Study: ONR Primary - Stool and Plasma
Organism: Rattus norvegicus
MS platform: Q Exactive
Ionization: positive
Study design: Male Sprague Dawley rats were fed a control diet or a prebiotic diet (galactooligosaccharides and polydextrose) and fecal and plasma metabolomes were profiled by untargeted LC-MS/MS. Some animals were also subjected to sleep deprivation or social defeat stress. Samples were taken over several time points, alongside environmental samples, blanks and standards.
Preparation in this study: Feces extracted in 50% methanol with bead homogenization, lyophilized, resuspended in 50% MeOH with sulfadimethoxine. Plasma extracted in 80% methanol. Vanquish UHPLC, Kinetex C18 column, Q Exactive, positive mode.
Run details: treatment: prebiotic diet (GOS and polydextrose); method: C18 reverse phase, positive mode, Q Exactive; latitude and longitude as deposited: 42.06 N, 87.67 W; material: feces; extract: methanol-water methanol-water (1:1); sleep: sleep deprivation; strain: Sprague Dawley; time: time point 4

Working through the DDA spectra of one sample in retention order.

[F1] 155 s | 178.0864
[56.965,2]
[58.066,4] C3H8N+
[73.964,1]
[88.022,1]
[91.055,5] C7H7+
[95.049,1]
[105.071,1]
[119.049,11] C8H7O+
[131.086,2]
[132.081,100] C9H10N+
[133.084,4]
[149.096,2]
[159.080,2]
[178.086,10] precursor
C10H12NO2+; most likely C10H11NO2 as [M+H]+. No structure assigned.
Structure candidates for C10H11NO2 [M+H]+, most likely first: 1,2,3,4-Tetrahydroisoquinoline-3-carboxylic acid, O=C(O)C1Cc2ccccc2CN1: 12% | O=C(O)C1NCCc2ccccc21: 3% | not listed: 85%

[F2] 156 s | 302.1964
[55.055,6] C4H7+
[59.050,2]
[70.066,2] C4H8N+
[72.081,3] C4H10N+
[79.055,3] C6H7+
[83.049,6] C5H7O+
[84.081,7] C5H10N+
[86.097,10] C5H12N+
[100.076,12] C5H10NO+
[101.060,15] C5H9O2+
[101.931,2]
[112.076,48] C6H10NO+
[121.102,3] C9H13+
[129.103,2]
[132.823,2]
[139.111,3] C9H15O+
[140.070,43] C7H10NO2+
[144.102,3] C7H14NO2+
[149.096,5] C10H13O+
[166.123,6] C10H16NO+
[167.108,3] C10H15O2+
[184.134,12] C10H18NO2+
[220.170,3] C14H22NO+
[238.181,7] C14H24NO2+
[248.164,3] C15H22NO2+
[266.175,27] C15H24NO3+
[302.196,100] precursor
C15H28NO5+; most likely C15H27NO5 as [M+H]+. No structure assigned.

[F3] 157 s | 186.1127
[55.055,3]
[69.034,1]
[83.050,1]
[83.086,11] C6H11+
[86.097,8] C5H12N+
[98.097,2]
[126.091,100] C7H12NO+
[127.095,4]
[168.102,2]
[186.113,32] precursor
The ion is C9H16NO3+.

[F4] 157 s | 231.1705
[55.019,1]
[55.055,6] C4H7+
[56.965,2]
[70.066,3]
[72.081,100] C4H10N+
[73.085,2]
[76.887,1]
[84.082,1]
[86.097,20] C5H12N+
[88.076,3]
[112.076,5] C6H10NO+
[132.102,5] C6H14NO2+
[157.100,2]
[185.132,3]
[185.165,3]
[213.129,2]
[214.180,4]
[231.170,5] precursor
C11H23N2O3+; most likely C11H22N2O3 as [M+H]+. No structure assigned. Likely class: Carboxylic acids and derivatives.
Structure candidates for C11H22N2O3 [M+H]+, most likely first: Valylleucine, CC(C)CC(NC(=O)C(N)C(C)C)C(=O)O: 8% | ValylIsoleucine, CCC(C)C(NC(=O)C(N)C(C)C)C(=O)O: 5% | not listed: 87%

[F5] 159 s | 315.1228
[81.070,9] C6H9+
[86.097,20]
[95.086,8] C7H11+
[107.086,9] C8H11+
[123.044,52] C7H7O2+
[131.086,7] C10H11+
[145.065,23] C10H9O+
[145.101,7] C11H13+
[147.117,7] C11H15+
[149.060,81] C9H9O2+
[157.101,8] C12H13+
[157.134,13]
[159.116,13] C12H15+
[161.059,11] C10H9O2+
[179.070,12] C10H11O3+
[185.131,9]
[187.075,44] C12H11O2+
[205.086,56] C12H13O3+
[211.148,7]
[237.091,8] C16H13O2+
[251.107,13] C17H15O2+
[253.195,8]
[279.101,96] C18H15O3+
[279.210,15]
[280.105,12]
[297.112,100] C18H17O4+
[297.222,27]
[298.115,19]
Ion C18H19O5+; neutral C18H18O5, RDBE 10; structure open.

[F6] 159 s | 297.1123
[81.070,4] C6H9+
[95.086,3]
[123.044,67] C7H7O2+
[124.047,3]
[131.086,3] C10H11+
[145.065,11] C10H9O+
[145.102,3] C11H13+
[149.060,34] C9H9O2+
[159.117,6]
[161.060,19] C10H9O2+
[171.117,3]
[185.131,4]
[187.075,33] C12H11O2+
[209.096,4] C15H13O+
[213.090,3]
[223.112,4] C16H15O+
[227.106,4]
[233.094,3]
[237.091,7] C16H13O2+
[237.164,3]
[251.107,9] C17H15O2+
[253.196,3]
[255.101,8] C16H15O3+
[261.090,5]
[279.101,70] C18H15O3+
[279.210,11]
[280.105,8]
[297.112,100] precursor
The ion is C18H17O4+.

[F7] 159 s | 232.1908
[55.055,14] C4H7+
[56.006,4]
[72.082,64] C4H10N+
[73.085,5]
[79.055,4] C6H7+
[83.050,10] C5H7O+
[84.081,16] C5H10N+
[86.061,4]
[86.097,16] C5H12N+
[88.076,9] C4H10NO+
[100.076,11] C5H10NO+
[101.060,16] C5H9O2+
[112.076,34] C6H10NO+
[114.128,20] C7H16N+
[130.086,12] C6H12NO2+
[156.990,4]
[177.875,6]
[185.132,5]
[192.926,5]
[196.170,16] C12H22NO+
[214.180,45] C12H24NO2+
[215.107,6]
[215.143,5]
[232.191,100] precursor
C12H26NO3+; most likely C12H25NO3 as [M+H]+. No structure assigned.

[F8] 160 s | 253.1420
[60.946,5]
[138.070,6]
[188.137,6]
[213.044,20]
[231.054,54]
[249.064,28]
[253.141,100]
No confident match or formula.

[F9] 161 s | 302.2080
[57.058,3]
[57.083,3]
[69.071,4] C5H9+
[75.056,7] C2H7N2O+
[84.081,4]
[86.097,100] C5H12N+
[120.081,9] C8H10N+
[127.957,4]
[129.102,8] C6H13N2O+
[130.086,6] C6H12NO2+
[132.102,9] C6H14NO2+
[143.118,44] C7H15N2O+
[144.101,9] C7H14NO2+
[171.113,15] C8H15N2O2+
[189.123,9] C8H17N2O3+
[199.834,4]
[287.870,4]
[297.692,4]
C14H28N3O4+; most likely C14H27N3O4 as [M+H]+. No structure assigned.
Structure candidates for C14H27N3O4 [M+H]+, most likely first: Gly-Ile-Ile, CCC(C)C(NC(=O)C(NC(=O)CN)C(C)CC)C(=O)O: 17% | Gly-Leu-Ile, CCC(C)C(NC(=O)C(CC(C)C)NC(=O)CN)C(=O)O: 5% | Gly-Ile-Leu, CCC(C)C(NC(=O)CN)C(=O)NC(CC(C)C)C(=O)O: 4% | not listed: 74%

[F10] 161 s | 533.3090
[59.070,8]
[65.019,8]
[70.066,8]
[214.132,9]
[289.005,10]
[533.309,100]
Not annotated.

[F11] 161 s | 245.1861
[51.015,4]
[65.953,5]
[70.066,6] C4H8N+
[72.081,100] C4H10N+
[86.097,58] C5H12N+
[132.102,7] C6H14NO2+
[146.118,66] C7H16NO2+
[149.875,5]
[186.149,16] C10H20NO2+
[209.129,10]
[227.139,8]
[245.184,9] precursor
C12H25N2O3+; most likely C12H24N2O3 as [M+H]+. No structure assigned. Likely class: Carboxylic acids and derivatives.

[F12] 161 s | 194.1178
[55.055,4] C4H7+
[58.066,16] C3H8N+
[84.960,2]
[87.036,1]
[93.070,3] C7H9+
[97.101,3] C7H13+
[98.060,2]
[105.070,2] C8H9+
[107.050,2] C7H7O+
[107.086,3] C8H11+
[110.060,2]
[123.081,2] C8H11O+
[123.092,8]
[124.112,3] C8H14N+
[133.101,3] C10H13+
[135.044,50] C8H7O2+
[135.117,8] C10H15+
[138.127,9] C9H16N+
[147.081,2] C10H11O+
[147.117,2]
[152.107,4] C9H14NO+
[166.122,5] C10H16NO+
[177.864,2]
[194.117,100] precursor
The ion is C11H16NO2+.
Structure candidates for C11H16NO2 [M]+, most likely first: (4-carboxyphenyl)methyl-trimethylazanium, C[N+](C)(C)Cc1ccc(C(=O)O)cc1: 30% | not listed: 70%

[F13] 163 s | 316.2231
[53.078,5]
[81.070,7] C6H9+
[84.006,7]
[84.081,9] C5H10N+
[86.097,100] C5H12N+
[87.100,7]
[93.930,7]
[132.102,17] C6H14NO2+
[157.134,38] C8H17N2O+
[179.033,9]
[185.128,34] C9H17N2O2+
[203.104,6]
[203.139,15] C9H19N2O3+
[241.079,7]
[273.808,7]
C15H30N3O4+; most likely C15H29N3O4 as [M+H]+. No structure assigned.
Structure candidates for C15H29N3O4 [M+H]+, most likely first: Leu-Ala-Leu, CC(C)CC(N)C(=O)NC(C)C(=O)NC(CC(C)C)C(=O)O: 13% | not listed: 87%

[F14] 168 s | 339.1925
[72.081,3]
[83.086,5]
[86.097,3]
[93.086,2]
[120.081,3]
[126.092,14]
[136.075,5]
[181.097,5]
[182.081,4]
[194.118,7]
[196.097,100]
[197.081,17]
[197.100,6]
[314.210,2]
Unassigned.

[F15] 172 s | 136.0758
[55.019,3] C3H3O+
[55.935,2]
[56.966,2]
[63.965,2]
[67.055,6] C5H7+
[72.938,3]
[79.055,8] C6H7+
[80.050,2] C5H6N+
[81.070,4] C6H9+
[91.055,23] C7H7+
[93.070,15] C7H9+
[95.049,12] C6H7O+
[107.049,3] C7H7O+
[107.086,9]
[107.952,3]
[108.081,8] C7H10N+
[109.065,3] C7H9O+
[117.070,3]
[119.049,5] C8H7O+
[126.055,8]
[136.076,100] precursor
The ion is C8H10NO+.

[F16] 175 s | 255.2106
[67.055,4] C5H7+
[81.070,5] C6H9+
[93.070,7] C7H9+
[95.086,4] C7H11+
[105.070,7] C8H9+
[119.086,3] C9H11+
[121.101,9] C9H13+
[131.085,5] C10H11+
[133.101,4] C10H13+
[135.117,4] C10H15+
[145.101,11] C11H13+
[147.117,9] C11H15+
[159.117,13] C12H15+
[161.133,4] C12H17+
[173.133,18] C13H17+
[187.148,6] C14H19+
[199.147,6]
[255.211,100] precursor
The ion is C19H27+.

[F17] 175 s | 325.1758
[55.055,10] C4H7+
[83.086,29] C6H11+
[126.091,100] C7H12NO+
[127.095,3]
[136.076,6] C8H10NO+
[137.059,4]
[164.070,4] C9H10NO2+
[165.054,8] C9H9O3+
[182.081,9] C9H12NO3+
[183.065,4]
[200.092,4] C9H14NO4+
[229.038,2]
[308.150,1]
Ion formula probably C16H25N2O5+.

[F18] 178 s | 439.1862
[52.914,5]
[70.066,10] C4H8N+
[72.081,62] C4H10N+
[81.995,8]
[83.949,6]
[84.081,8] C5H10N+
[86.097,13] C5H12N+
[98.060,8] C5H8NO+
[119.047,8]
[156.131,8]
[201.054,100] C12H9O3+
[219.009,7]
[244.061,8] C13H10NO4+
[256.061,48] C14H10NO4+
[291.065,13] C18H11O4+
[298.107,23] C17H16NO4+
[323.093,76] C19H15O5+
[422.160,66] C24H24NO6+
[430.075,8]
[439.186,81] precursor
Ion formula probably C24H27N2O6+.

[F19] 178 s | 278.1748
[69.071,5] C5H9+
[69.081,5]
[74.024,44] C2H4NO2+
[81.071,5] C6H9+
[104.054,12]
[120.081,10] C8H10N+
[124.878,6]
[149.096,100] C10H13O+
[150.100,5]
[189.127,23] C13H17O+
[205.158,7]
[259.131,7]
[261.069,7]
[278.175,16] precursor
The ion is C16H24NO3+.

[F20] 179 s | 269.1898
[67.055,3]
[79.055,4] C6H7+
[81.071,7] C6H9+
[95.086,6] C7H11+
[103.128,3]
[107.086,4] C8H11+
[109.101,3] C8H13+
[121.102,4] C9H13+
[133.101,5] C10H13+
[143.086,7] C11H11+
[145.101,7] C11H13+
[147.117,3] C11H15+
[155.085,4] C12H11+
[157.101,5] C12H13+
[159.117,14] C12H15+
[168.948,3]
[169.100,4] C13H13+
[173.096,8] C12H13O+
[175.113,4] C12H15O+
[183.116,3] C14H15+
[185.131,4]
[195.116,9] C15H15+
[209.131,6]
[211.148,6] C16H19+
[213.127,4] C15H17O+
[241.195,5] C18H25+
[251.179,17] C19H23+
[269.190,100] precursor
The ion is C19H25O+.

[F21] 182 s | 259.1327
[86.097,5]
[146.117,1]
[185.097,2]
[186.104,100] C13H14O+•
[187.108,7]
[199.111,20] C14H15O+
[200.116,1]
[213.127,3]
[244.109,12] C15H16O3+•
[259.133,43] precursor
The ion is C16H19O3+.

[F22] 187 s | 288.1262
[56.050,3]
[74.007,2]
[81.070,3]
[86.006,4] C3H4NS+
[87.027,5] C4H7S+
[88.040,4]
[95.086,9] C7H11+
[114.037,5] C5H8NS+
[120.011,2]
[126.037,2]
[132.011,4]
[140.142,2]
[142.032,2]
[145.101,3]
[153.073,2]
[158.027,3]
[160.042,4]
[164.070,4] C9H10NO2+
[172.043,2]
[182.099,3]
[184.134,2]
[196.116,2]
[201.094,15] C10H17O2S+
[224.110,2]
[228.105,11] C11H18NO2S+
[242.121,100] C12H20NO2S+
[243.124,8]
[288.126,38] precursor
The ion is C13H22NO4S+. Likely class: Carboxylic acids and derivatives.
